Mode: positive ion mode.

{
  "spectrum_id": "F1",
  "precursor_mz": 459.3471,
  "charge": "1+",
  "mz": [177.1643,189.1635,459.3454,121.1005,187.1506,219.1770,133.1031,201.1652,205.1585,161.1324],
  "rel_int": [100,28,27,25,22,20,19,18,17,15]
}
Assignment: Likely formula C29H46O4 ([M+H]+, ion C29H47O4+). Likely class: Prenol lipids. (p = 0.95). Retention time: 376 s.
Annotated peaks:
  205.1585 C14H21O+
  189.1635 C14H21+
  177.1643 C13H21+
  161.1324 C12H17+
  121.1005 C9H13+

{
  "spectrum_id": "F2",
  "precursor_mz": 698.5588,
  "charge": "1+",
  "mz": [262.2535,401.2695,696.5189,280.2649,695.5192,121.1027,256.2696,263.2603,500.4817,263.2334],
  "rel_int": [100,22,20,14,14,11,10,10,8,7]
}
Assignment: Likely formula C40H75NO8 ([M+H]+, ion C40H76NO8+). (p = 0.95). Retention time: 879 s.
Annotated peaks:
  500.4817 C34H62NO+
  280.2649 C18H34NO+
  262.2535 C18H32N+

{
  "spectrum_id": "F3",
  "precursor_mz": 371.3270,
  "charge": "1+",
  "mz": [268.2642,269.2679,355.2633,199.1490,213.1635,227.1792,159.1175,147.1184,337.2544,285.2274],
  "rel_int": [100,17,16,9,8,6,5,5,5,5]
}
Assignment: Ion formula C21H43N2O3+; adduct and structure open. (p = 0.98). Retention time: 340 s.
Annotated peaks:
  268.2642 C17H34NO+
  199.1490 C15H19+
  159.1175 C12H15+

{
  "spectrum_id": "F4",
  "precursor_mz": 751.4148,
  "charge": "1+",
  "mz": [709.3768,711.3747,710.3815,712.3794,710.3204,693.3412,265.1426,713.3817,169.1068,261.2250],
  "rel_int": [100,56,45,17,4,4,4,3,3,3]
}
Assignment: Formula only (level 4): C42H51FN8O4, [M+H]+. Retention time: 890 s.
Annotated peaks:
  711.3747 C39H48FN8O4+
  709.3768 C40H48FN7O4+•

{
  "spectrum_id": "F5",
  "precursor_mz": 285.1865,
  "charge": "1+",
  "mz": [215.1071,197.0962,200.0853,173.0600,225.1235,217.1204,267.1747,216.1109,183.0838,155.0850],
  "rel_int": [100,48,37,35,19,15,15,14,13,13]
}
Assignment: Ion formula C19H25O2+; adduct and structure open. (p = 1.00). Retention time: 377 s.
Annotated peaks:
  267.1747 C19H23O+
  215.1071 C14H15O2+
  197.0962 C14H13O+
  173.0600 C11H9O2+
  155.0850 C12H11+

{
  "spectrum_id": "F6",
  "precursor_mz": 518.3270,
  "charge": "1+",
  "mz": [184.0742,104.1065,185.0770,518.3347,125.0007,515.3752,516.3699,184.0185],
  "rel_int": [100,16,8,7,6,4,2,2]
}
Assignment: Lipid: LPC 18:3 (C26H48NO7P, [M+H]+). Retention time: 359 s.
Annotated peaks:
  184.0742 C5H15NO4P+
  125.0007 C2H6O4P+
  104.1065 C5H14NO+

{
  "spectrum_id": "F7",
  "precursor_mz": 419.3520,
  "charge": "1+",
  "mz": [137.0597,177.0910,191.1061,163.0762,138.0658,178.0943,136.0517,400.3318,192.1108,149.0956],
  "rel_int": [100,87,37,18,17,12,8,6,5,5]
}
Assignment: Ion formula C27H47O3+; adduct and structure open. (p = 1.00). Retention time: 713 s.
Annotated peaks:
  191.1061 C12H15O2+
  177.0910 C11H13O2+
  163.0762 C10H11O2+
  149.0956 C10H13O+
  137.0597 C8H9O2+

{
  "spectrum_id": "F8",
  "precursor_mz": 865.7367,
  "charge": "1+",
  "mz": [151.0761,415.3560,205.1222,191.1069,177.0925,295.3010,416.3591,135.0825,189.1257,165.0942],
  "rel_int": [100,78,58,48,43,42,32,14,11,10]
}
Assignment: Ion formula C56H97O6+; adduct and structure open. (p = 0.93). Retention time: 834 s.
Chance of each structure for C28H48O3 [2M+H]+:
  10% 13'-Hydroxy-gamma-tocopherol, Cc1c(O)cc2c(c1C)OC(C)(CCCC(C)CCCC(C)CCCC(C)CO)CC2
  5% CC1=C(C)C2(O)OC(C)(CCCC(C)CCCC(C)CCCC(C)C)CCC2=CC1=O
  4% Cc1cc(O)c(C)c2c1OC(C)(CCCC(C)CCCC(C)CCCC(C)CO)CC2 (in silico)
  81% other
Annotated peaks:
  415.3560 C28H47O2+
  295.3010 C20H39O+
  205.1222 C13H17O2+
  191.1069 C12H15O2+
  151.0761 C9H11O2+

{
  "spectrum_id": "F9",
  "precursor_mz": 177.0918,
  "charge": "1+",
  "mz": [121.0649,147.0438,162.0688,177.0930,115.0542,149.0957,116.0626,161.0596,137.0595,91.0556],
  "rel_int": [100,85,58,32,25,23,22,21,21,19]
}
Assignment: Likely formula C11H12O2 ([M+H]+, ion C11H13O2+). (p = 0.92). Retention time: 695 s.
Annotated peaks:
  177.0930 C11H13O2+ (precursor)
  161.0596 C10H9O2+
  149.0957 C10H13O+
  147.0438 C9H7O2+
  137.0595 C8H9O2+
  121.0649 C8H9O+
  116.0626 C9H8+•
  115.0542 C9H7+

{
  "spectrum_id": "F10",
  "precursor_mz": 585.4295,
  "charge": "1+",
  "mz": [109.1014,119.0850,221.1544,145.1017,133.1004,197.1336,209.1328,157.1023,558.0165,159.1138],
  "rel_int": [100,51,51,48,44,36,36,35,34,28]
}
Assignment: Likely formula C40H56O3 ([M+H]+, ion C40H57O3+). (p = 0.79). Retention time: 739 s.
Chance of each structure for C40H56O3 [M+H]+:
  24% Antheraxanthin, CC(C=CC=C(C)C=CC1=C(C)CC(O)CC1(C)C)=CC=CC=C(C)C=CC=C(C)C=CC12OC1(C)CC(O)CC2(C)C
  21% capsanthin, CC(C=CC=C(C)C=CC(=O)C1(C)CC(O)CC1(C)C)=CC=CC=C(C)C=CC=C(C)C=CC1=C(C)CC(O)CC1(C)C
  4% CC(=O)CCCC(C)(C)C(=O)C=CC(C)=CC=CC(C)=CC=CC=C(C)C=CC=C(C)C=CC12OC1(C)CCCC2(C)C
  51% other
Annotated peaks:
  221.1544 C14H21O2+
  209.1328 C16H17+
  197.1336 C15H17+
  157.1023 C12H13+
  145.1017 C11H13+
  133.1004 C10H13+
  119.0850 C9H11+
  109.1014 C8H13+

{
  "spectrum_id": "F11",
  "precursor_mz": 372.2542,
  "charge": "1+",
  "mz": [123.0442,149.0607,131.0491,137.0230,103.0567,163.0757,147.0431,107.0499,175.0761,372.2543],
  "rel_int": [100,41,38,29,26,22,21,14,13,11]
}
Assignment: Likely formula C23H33NO3 ([M+H]+, ion C23H34NO3+). (p = 0.92). Retention time: 399 s.
Chance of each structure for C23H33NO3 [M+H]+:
  17% CC(C)CNC(=O)C=CC=CCCCCCCC=Cc1ccc(O)c(O)c1 (in silico)
  8% CC(C)CNC(=O)C=CCCCCCCCC=Cc1ccc2c(c1)OCO2
  75% other
Annotated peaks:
  372.2543 C23H34NO3+ (precursor)
  175.0761 C11H11O2+
  163.0757 C10H11O2+
  149.0607 C9H9O2+
  137.0230 C7H5O3+
  131.0491 C9H7O+
  123.0442 C7H7O2+
  107.0499 C7H7O+

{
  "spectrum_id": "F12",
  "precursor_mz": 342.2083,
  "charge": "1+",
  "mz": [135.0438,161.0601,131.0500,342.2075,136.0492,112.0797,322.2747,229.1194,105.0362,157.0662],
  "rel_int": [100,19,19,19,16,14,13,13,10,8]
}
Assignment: Ion formula C21H28NO3+; adduct and structure open. Likely class: Benzodioxoles. (p = 0.94). Retention time: 449 s.
Annotated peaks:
  342.2075 C21H28NO3+ (precursor)
  161.0601 C10H9O2+
  135.0438 C8H7O2+
  131.0500 C9H7O+

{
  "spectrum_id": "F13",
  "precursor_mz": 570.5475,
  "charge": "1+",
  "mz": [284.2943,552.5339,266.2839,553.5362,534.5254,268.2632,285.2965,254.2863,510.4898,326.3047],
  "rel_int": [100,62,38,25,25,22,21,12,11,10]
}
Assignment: [M+H]+ of Cer 35:0;O3, C35H71NO4. (p = 0.94). Retention time: 985 s.
Annotated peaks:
  552.5339 C35H70NO3+
  534.5254 C35H68NO2+
  510.4898 C32H64NO3+
  326.3047 C20H40NO2+
  284.2943 C18H38NO+
  268.2632 C17H34NO+
  266.2839 C18H36N+

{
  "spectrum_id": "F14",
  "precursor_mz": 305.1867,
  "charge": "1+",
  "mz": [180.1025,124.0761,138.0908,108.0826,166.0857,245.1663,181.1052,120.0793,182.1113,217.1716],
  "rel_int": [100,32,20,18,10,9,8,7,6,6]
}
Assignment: Ion formula C17H25N2O3+; adduct and structure open. (p = 0.98). Retention time: 132 s.
Annotated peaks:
  245.1663 C15H21N2O+
  180.1025 C10H14NO2+
  166.0857 C9H12NO2+
  138.0908 C8H12NO+
  124.0761 C7H10NO+

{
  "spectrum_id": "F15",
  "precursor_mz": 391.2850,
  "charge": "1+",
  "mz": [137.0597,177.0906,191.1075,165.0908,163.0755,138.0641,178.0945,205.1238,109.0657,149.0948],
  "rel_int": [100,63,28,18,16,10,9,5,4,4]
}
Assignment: Ion formula C24H39O4+; adduct and structure open. (p = 0.99). Retention time: 536 s.
Annotated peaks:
  191.1075 C12H15O2+
  177.0906 C11H13O2+
  165.0908 C10H13O2+
  163.0755 C10H11O2+
  137.0597 C8H9O2+
  109.0657 C7H9O+

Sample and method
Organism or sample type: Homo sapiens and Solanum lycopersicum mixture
MS platform: maXis
Study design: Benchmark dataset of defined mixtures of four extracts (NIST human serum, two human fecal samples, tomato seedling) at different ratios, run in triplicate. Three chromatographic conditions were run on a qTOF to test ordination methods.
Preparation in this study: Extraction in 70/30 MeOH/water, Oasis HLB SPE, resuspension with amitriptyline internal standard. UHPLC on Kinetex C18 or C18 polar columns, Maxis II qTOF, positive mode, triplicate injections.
Material: mixture of human serum (NIST SRM 1950), human fecal extracts and tomato seedling extract
Extract: 70/30 methanol/water, SPE Oasis HLB
Serum percent: 0
Project: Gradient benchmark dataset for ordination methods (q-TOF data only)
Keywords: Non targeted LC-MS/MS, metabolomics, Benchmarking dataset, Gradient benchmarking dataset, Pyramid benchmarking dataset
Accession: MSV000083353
